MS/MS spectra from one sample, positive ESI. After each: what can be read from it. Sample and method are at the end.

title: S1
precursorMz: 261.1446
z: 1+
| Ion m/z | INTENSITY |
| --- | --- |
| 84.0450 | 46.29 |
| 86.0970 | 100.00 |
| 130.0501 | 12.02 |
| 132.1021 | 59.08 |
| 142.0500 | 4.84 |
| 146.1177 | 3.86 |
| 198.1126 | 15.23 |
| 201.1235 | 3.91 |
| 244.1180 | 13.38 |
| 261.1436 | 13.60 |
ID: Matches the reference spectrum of gamma-Glutamylleucine. Formula C11H20N2O5, ion [M+H]+, structure O=C(O)C(N)CCC(=O)NC(CC(C)C)C(=O)O. Regioisomers cannot be ruled out by MS2. Class: Organic acids and derivatives > Carboxylic acids and derivatives. RT = 7.8 min.
Peaks:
- 84.0450 = C4H6NO+
- 86.0970 = C5H12N+
- 130.0501 = C5H8NO3+
- 132.1021 = C6H14NO2+
- 142.0500 = C6H8NO3+
- 198.1126 = C10H16NO3+
- 244.1180 = C11H18NO5+
- 261.1436 = precursor

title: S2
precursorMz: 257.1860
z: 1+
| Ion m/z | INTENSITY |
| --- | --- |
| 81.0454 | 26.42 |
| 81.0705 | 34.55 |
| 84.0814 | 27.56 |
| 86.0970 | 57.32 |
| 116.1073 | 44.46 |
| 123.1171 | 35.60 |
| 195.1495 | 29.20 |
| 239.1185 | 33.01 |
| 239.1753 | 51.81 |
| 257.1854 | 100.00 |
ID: Ion C13H25N2O3+, likely [M+H]+ of C13H24N2O3; structure open. Estimated probability 0.77. RT = 7.8 min.
Peaks:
- 81.0454 = C4H5N2+
- 81.0705 = C6H9+
- 84.0814 = C5H10N+
- 86.0970 = C5H12N+
- 116.1073 = C6H14NO+
- 123.1171 = C9H15+
- 195.1495 = C11H19N2O+
- 239.1753 = C13H23N2O2+
- 257.1854 = precursor

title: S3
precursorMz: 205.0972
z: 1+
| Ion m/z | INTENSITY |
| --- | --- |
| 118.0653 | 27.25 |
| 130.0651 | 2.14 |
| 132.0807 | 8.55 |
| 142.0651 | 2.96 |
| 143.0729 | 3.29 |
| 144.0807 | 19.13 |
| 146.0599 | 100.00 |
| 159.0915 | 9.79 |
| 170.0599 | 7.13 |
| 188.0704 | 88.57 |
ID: Neutral formula C11H12N2O2 ([M+H]+); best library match Tryptophan, SMILES NC(Cc1c[nH]c2ccccc12)C(=O)O. The isomer O=C(O)CNCc1c[nH]c2ccccc12 fits about as well. Class: Indoles and derivatives. RT = 7.5 min.
Peaks:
- 118.0653 = C8H8N+
- 130.0651 = C9H8N+
- 132.0807 = C9H10N+
- 142.0651 = C10H8N+
- 144.0807 = C10H10N+
- 146.0599 = C9H8NO+
- 159.0915 = C10H11N2+
- 170.0599 = C11H8NO+
- 188.0704 = C11H10NO2+

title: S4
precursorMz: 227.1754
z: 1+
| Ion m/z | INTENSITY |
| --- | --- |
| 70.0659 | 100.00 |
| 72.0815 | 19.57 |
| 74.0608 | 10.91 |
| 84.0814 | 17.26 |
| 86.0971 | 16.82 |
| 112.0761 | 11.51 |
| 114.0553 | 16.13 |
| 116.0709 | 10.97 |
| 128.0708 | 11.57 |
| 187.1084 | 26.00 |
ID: Ion formula C12H23N2O2+; adduct and structure open. Estimated probability 0.98. RT = 7.9 min.
Peaks:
- 70.0659 = C4H8N+
- 72.0815 = C4H10N+
- 74.0608 = C3H8NO+
- 84.0814 = C5H10N+
- 86.0971 = C5H12N+
- 112.0761 = C6H10NO+
- 114.0553 = C5H8NO2+
- 116.0709 = C5H10NO2+
- 128.0708 = C6H10NO2+

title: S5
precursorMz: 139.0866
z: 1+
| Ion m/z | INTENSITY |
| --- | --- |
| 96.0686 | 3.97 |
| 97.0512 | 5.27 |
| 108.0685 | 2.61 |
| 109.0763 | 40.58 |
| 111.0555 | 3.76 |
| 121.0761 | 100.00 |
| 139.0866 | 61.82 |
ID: Ion C7H11N2O+, likely [M+H]+ of C7H10N2O; structure open. Estimated probability 0.93. RT = 7.5 min.
Peaks:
- 109.0763 = C6H9N2+
- 121.0761 = C7H9N2+
- 139.0866 = precursor
Possible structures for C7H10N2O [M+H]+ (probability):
- 30% 2-(3-methylpyrazin-2-yl)ethanol, Cc1nccnc1CCO
- 21% 2-(6-methylpyrazin-2-yl)ethanol, Cc1cncc(CCO)n1
- 5% 2-(5-methylpyrazin-2-yl)ethanol, Cc1cnc(CCO)cn1
- 3% 3-(2-methyl-1H-imidazol-5-yl)prop-2-en-1-ol, Cc1ncc(C=CCO)[nH]1
- 41% not listed

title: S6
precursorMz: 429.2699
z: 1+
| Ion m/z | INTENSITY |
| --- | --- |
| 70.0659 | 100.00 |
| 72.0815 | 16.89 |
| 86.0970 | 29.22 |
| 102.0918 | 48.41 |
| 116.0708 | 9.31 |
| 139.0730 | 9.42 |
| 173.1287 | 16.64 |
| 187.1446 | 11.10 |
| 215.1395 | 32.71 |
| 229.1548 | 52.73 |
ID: Ion C20H37N4O6+, likely [M+H]+ of C20H36N4O6; structure open. Estimated probability 0.95. RT = 7.9 min.
Peaks:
- 70.0659 = C4H8N+
- 72.0815 = C4H10N+
- 86.0970 = C5H12N+
- 102.0918 = C5H12NO+
- 116.0708 = C5H10NO2+
- 173.1287 = C8H17N2O2+
- 187.1446 = C9H19N2O2+
- 215.1395 = C10H19N2O3+
- 229.1548 = C11H21N2O3+
Possible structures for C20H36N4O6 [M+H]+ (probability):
- 9% CCC(C)C(NC(=O)C1CCCN1C(=O)C(NC(=O)C(N)C(C)O)C(C)C)C(=O)O (in silico)
- 3% CC(C)CC(NC(=O)C1CCCN1C(=O)C(NC(=O)C(N)C(C)O)C(C)C)C(=O)O (in silico)
- 88% not listed

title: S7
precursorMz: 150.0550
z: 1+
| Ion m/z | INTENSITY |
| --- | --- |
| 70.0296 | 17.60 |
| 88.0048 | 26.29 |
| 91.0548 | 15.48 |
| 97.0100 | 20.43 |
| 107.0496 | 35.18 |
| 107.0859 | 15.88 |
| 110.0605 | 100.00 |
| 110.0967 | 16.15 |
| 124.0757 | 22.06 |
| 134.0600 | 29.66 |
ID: Ion formula C8H8NO2+; adduct and structure open. Estimated probability 0.99. RT = 7.9 min.
Peaks:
- 70.0296 = C3H4NO+
- 91.0548 = C7H7+
- 107.0496 = C7H7O+

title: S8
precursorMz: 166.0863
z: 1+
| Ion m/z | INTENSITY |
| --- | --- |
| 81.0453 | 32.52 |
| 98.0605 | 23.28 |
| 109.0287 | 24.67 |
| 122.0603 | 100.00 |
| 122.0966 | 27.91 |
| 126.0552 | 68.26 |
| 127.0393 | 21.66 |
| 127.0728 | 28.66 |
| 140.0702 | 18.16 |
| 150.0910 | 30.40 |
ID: Ion formula C9H12NO2+; adduct and structure open. Estimated probability 0.99. RT = 7.6 min.
Peaks:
- 98.0605 = C5H8NO+
- 109.0287 = C6H5O2+
- 122.0603 = C7H8NO+
- 122.0966 = C8H12N+
- 126.0552 = C6H8NO2+
- 140.0702 = C7H10NO2+

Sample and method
The study covers: Fungi, Bacteria, Eukaryota
Preparation in this study: Sediment extracts analysed by UHPLC coupled to Q Exactive Orbitrap mass spectrometer.
Material: ocean sediment
Method: UHPLC Q Exactive Orbitrap
Dataset: Ocean Sediments
Accession: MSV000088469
